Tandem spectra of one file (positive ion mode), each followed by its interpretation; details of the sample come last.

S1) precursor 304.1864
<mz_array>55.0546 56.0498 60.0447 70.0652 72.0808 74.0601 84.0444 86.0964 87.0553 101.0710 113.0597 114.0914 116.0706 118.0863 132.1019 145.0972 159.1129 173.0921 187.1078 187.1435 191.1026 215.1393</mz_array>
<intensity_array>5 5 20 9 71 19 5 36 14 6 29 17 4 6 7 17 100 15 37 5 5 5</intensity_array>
Likely formula C13H25N3O5 ([M+H]+, ion C13H26N3O5+). Confidence 1.00. tR 1.5 min.
Possible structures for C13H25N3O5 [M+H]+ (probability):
- Thr-Ala-Ile, CCC(C)C(NC(=O)C(C)NC(=O)C(N)C(C)O)C(=O)O 0.30
- Ser-Val-Val, CC(C)C(NC(=O)C(NC(=O)C(N)CO)C(C)C)C(=O)O 0.05
- Thr-Ala-Leu, CC(C)CC(NC(=O)C(C)NC(=O)C(N)C(C)O)C(=O)O 0.03
- none of these 0.62
Assigned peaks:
- 215.1393 C10H19N2O3+ (C3H7NO2 lost)
- 191.1026 C7H15N2O4+ (C6H11NO lost)
- 187.1435 C9H19N2O2+ (C4H7NO3 lost)
- 187.1078 C8H15N2O3+ (C5H11NO2 lost)
- 173.0921 C7H13N2O3+ (C6H13NO2 lost)
- 159.1129 C7H15N2O2+ (C6H11NO3 lost)
- 145.0972 C6H13N2O2+ (C7H13NO3 lost)
- 132.1019 C6H14NO2+ (C7H12N2O3 lost)
- 118.0863 C5H12NO2+ (C8H14N2O3 lost)
- 114.0914 C6H12NO+ (C7H14N2O4 lost)
- 113.0597 C6H9O2+ (C7H17N3O3 lost)
- 101.0710 C4H9N2O+
- 87.0553 C3H7N2O+
- 86.0964 C5H12N+
- 84.0444 C4H6NO+
- 74.0601 C3H8NO+
- 72.0808 C4H10N+
- 70.0652 C4H8N+
- 60.0447 C2H6NO+
- 56.0498 C3H6N+
- 55.0546 C4H7+

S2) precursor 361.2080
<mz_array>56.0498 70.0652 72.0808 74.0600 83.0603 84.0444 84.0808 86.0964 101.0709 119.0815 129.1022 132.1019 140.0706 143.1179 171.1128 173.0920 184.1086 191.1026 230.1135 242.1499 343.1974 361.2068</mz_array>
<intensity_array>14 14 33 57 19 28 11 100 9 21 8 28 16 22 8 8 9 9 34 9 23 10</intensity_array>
Likely formula C15H28N4O6 ([M+H]+, ion C15H29N4O6+). Confidence 0.98. tR 1.5 min.
Assigned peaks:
- 361.2068 precursor
- 343.1974 C15H27N4O5+ (H2O lost)
- 242.1499 C11H20N3O3+ (C4H9NO3 lost)
- 230.1135 C9H16N3O4+ (C6H13NO2 lost)
- 191.1026 C7H15N2O4+ (C8H14N2O2 lost)
- 184.1086 C8H14N3O2+ (C7H15NO4 lost)
- 173.0920 C7H13N2O3+ (C8H16N2O3 lost)
- 171.1128 C8H15N2O2+ (C7H14N2O4 lost)
- 143.1179 C7H15N2O+
- 140.0706 C7H10NO2+
- 132.1019 C6H14NO2+
- 129.1022 C6H13N2O+
- 119.0815 C4H11N2O2+
- 101.0709 C4H9N2O+
- 86.0964 C5H12N+
- 84.0808 C5H10N+
- 84.0444 C4H6NO+
- 83.0603 C4H7N2+
- 74.0600 C3H8NO+
- 72.0808 C4H10N+
- 70.0652 C4H8N+
- 56.0498 C3H6N+

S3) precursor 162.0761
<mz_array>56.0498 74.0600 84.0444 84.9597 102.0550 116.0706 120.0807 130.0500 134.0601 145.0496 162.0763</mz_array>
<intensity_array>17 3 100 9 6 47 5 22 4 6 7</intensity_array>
[M+H]+ of Glutamic acid gamma methyl ester (C6H11NO4); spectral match. COC(=O)CCC(N)C(=O)O. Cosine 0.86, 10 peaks. tR 1.6 min.
Assigned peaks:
- 162.0763 precursor
- 145.0496 C6H9O4+ (NH3 lost)
- 130.0500 C5H8NO3+ (CH4O lost)
- 116.0706 C5H10NO2+ (CH2O2 lost)
- 102.0550 C4H8NO2+ (C2H4O2 lost)
- 84.0444 C4H6NO+ (C2H6O3 lost)
- 56.0498 C3H6N+ (C3H6O4 lost)

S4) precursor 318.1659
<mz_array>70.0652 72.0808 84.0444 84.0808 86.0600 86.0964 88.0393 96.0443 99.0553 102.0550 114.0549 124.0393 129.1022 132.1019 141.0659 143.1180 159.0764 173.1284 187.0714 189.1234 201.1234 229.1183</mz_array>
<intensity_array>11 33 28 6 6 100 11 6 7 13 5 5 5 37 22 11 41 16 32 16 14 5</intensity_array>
Likely formula C13H23N3O6 ([M+H]+, ion C13H24N3O6+). Confidence 0.99. tR 1.6 min.
Possible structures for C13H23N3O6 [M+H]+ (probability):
- Glu-Gly-Ile, CCC(C)C(NC(=O)CNC(=O)C(N)CCC(=O)O)C(=O)O 0.09
- Glu-Gly-Leu, CC(C)CC(NC(=O)CNC(=O)C(N)CCC(=O)O)C(=O)O 0.04
- Gly-Glu-Ile, CCC(C)C(NC(=O)C(CCC(=O)O)NC(=O)CN)C(=O)O 0.04
- Gly-Glu-Leu, CC(C)CC(NC(=O)C(CCC(=O)O)NC(=O)CN)C(=O)O 0.03
- none of these 0.80
Assigned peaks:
- 229.1183 C10H17N2O4+ (C3H7NO2 lost)
- 201.1234 C9H17N2O3+ (C4H7NO3 lost)
- 189.1234 C8H17N2O3+ (C5H7NO3 lost)
- 187.0714 C7H11N2O4+ (C6H13NO2 lost)
- 173.1284 C8H17N2O2+ (C5H7NO4 lost)
- 159.0764 C6H11N2O3+ (C7H13NO3 lost)
- 143.1180 C7H15N2O+ (C6H9NO5 lost)
- 141.0659 C6H9N2O2+ (C7H15NO4 lost)
- 132.1019 C6H14NO2+ (C7H10N2O4 lost)
- 129.1022 C6H13N2O+ (C7H11NO5 lost)
- 124.0393 C6H6NO2+ (C7H18N2O4 lost)
- 114.0549 C5H8NO2+
- 102.0550 C4H8NO2+
- 99.0553 C4H7N2O+
- 96.0443 C5H6NO+
- 88.0393 C3H6NO2+
- 86.0964 C5H12N+
- 86.0600 C4H8NO+
- 84.0808 C5H10N+
- 84.0444 C4H6NO+
- 72.0808 C4H10N+
- 70.0652 C4H8N+

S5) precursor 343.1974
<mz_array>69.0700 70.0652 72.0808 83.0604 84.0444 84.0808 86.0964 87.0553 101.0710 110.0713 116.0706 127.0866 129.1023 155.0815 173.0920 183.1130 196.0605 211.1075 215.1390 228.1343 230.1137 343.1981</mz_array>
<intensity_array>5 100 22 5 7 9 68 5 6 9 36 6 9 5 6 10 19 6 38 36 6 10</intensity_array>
The ion is C15H27N4O5+. Confidence 1.00. tR 1.6 min.
Assigned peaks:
- 343.1981 precursor
- 230.1137 C9H16N3O4+ (C6H11NO lost)
- 228.1343 C10H18N3O3+ (C5H9NO2 lost)
- 215.1390 C10H19N2O3+ (C5H8N2O2 lost)
- 211.1075 C10H15N2O3+ (C5H12N2O2 lost)
- 196.0605 C9H10NO4+ (C6H17N3O lost)
- 183.1130 C9H15N2O2+ (C6H12N2O3 lost)
- 173.0920 C7H13N2O3+ (C8H14N2O2 lost)
- 155.0815 C7H11N2O2+ (C8H16N2O3 lost)
- 129.1023 C6H13N2O+
- 127.0866 C6H11N2O+
- 116.0706 C5H10NO2+
- 110.0713 C5H8N3+
- 101.0710 C4H9N2O+
- 87.0553 C3H7N2O+
- 86.0964 C5H12N+
- 84.0808 C5H10N+
- 84.0444 C4H6NO+
- 83.0604 C4H7N2+
- 72.0808 C4H10N+
- 70.0652 C4H8N+
- 69.0700 C5H9+

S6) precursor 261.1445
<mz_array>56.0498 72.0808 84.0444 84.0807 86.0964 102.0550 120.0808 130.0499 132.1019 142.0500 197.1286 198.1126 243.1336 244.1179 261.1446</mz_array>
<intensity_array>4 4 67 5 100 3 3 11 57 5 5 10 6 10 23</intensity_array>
gamma-Glutamylleucine, C11H20N2O5, [M+H]+, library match (level 2). SMILES CC(C)CC(NC(=O)CCC(N)C(=O)O)C(=O)O Regioisomers cannot be ruled out by MS2. Compound class: Organic acids and derivatives / Carboxylic acids and derivatives. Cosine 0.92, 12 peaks. tR 1.6 min.
Assigned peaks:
- 261.1446 precursor
- 244.1179 C11H18NO5+ (NH3 lost)
- 243.1336 C11H19N2O4+ (H2O lost)
- 198.1126 C10H16NO3+ (CH5NO2 lost)
- 142.0500 C6H8NO3+ (C5H13NO2 lost)
- 132.1019 C6H14NO2+ (C5H7NO3 lost)
- 130.0499 C5H8NO3+ (C6H13NO2 lost)
- 102.0550 C4H8NO2+ (C7H13NO3 lost)
- 86.0964 C5H12N+ (C6H9NO5 lost)
- 84.0444 C4H6NO+ (C7H15NO4 lost)
- 56.0498 C3H6N+

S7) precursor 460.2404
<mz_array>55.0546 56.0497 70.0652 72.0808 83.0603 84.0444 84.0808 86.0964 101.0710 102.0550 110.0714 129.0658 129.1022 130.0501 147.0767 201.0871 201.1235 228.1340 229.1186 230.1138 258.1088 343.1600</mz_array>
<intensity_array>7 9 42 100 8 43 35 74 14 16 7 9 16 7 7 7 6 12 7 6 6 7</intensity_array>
Likely formula C19H33N5O8 ([M+H]+, ion C19H34N5O8+). Confidence 0.93. tR 1.6 min.
Assigned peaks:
- 343.1600 C14H23N4O6+ (C5H11NO2 lost)
- 258.1088 C10H16N3O5+
- 230.1138 C9H16N3O4+
- 229.1186 C10H17N2O4+
- 228.1340 C10H18N3O3+
- 201.1235 C9H17N2O3+
- 201.0871 C8H13N2O4+
- 147.0767 C5H11N2O3+
- 130.0501 C5H8NO3+
- 129.1022 C6H13N2O+
- 129.0658 C5H9N2O2+
- 110.0714 C5H8N3+
- 102.0550 C4H8NO2+
- 101.0710 C4H9N2O+
- 86.0964 C5H12N+
- 84.0808 C5H10N+
- 84.0444 C4H6NO+
- 83.0603 C4H7N2+
- 72.0808 C4H10N+
- 70.0652 C4H8N+
- 56.0497 C3H6N+
- 55.0546 C4H7+

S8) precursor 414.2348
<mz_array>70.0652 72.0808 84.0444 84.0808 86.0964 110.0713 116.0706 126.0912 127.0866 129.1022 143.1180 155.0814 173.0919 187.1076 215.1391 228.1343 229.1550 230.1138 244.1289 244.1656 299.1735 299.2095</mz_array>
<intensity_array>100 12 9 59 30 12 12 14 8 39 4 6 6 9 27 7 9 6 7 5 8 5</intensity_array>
Likely formula C18H31N5O6 ([M+H]+, ion C18H32N5O6+). Confidence 0.94. tR 1.6 min.
Assigned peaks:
- 244.1656 C11H22N3O3+ (C7H10N2O3 lost)
- 244.1289 C10H18N3O4+ (C8H14N2O2 lost)
- 230.1138 C9H16N3O4+ (C9H16N2O2 lost)
- 229.1550 C11H21N2O3+ (C7H11N3O3 lost)
- 228.1343 C10H18N3O3+ (C8H14N2O3 lost)
- 215.1391 C10H19N2O3+ (C8H13N3O3 lost)
- 187.1076 C8H15N2O3+
- 173.0919 C7H13N2O3+
- 155.0814 C7H11N2O2+
- 143.1180 C7H15N2O+
- 129.1022 C6H13N2O+
- 127.0866 C6H11N2O+
- 126.0912 C7H12NO+
- 116.0706 C5H10NO2+
- 110.0713 C5H8N3+
- 86.0964 C5H12N+
- 84.0808 C5H10N+
- 84.0444 C4H6NO+
- 72.0808 C4H10N+
- 70.0652 C4H8N+

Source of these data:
Organism or sample type: Mus musculus
Mass spectrometer: Q Exactive
Sample metadata: setting: duodenum; time: 89 days post infection; distance from anus: 50 cm; health: healthy; method: C8 reverse phase, positive mode, Q Exactive ddMS2; treatment: uninfected control; material: small intestine tissue
Data set: Mice GIMap Small-Intestine Positive
Repository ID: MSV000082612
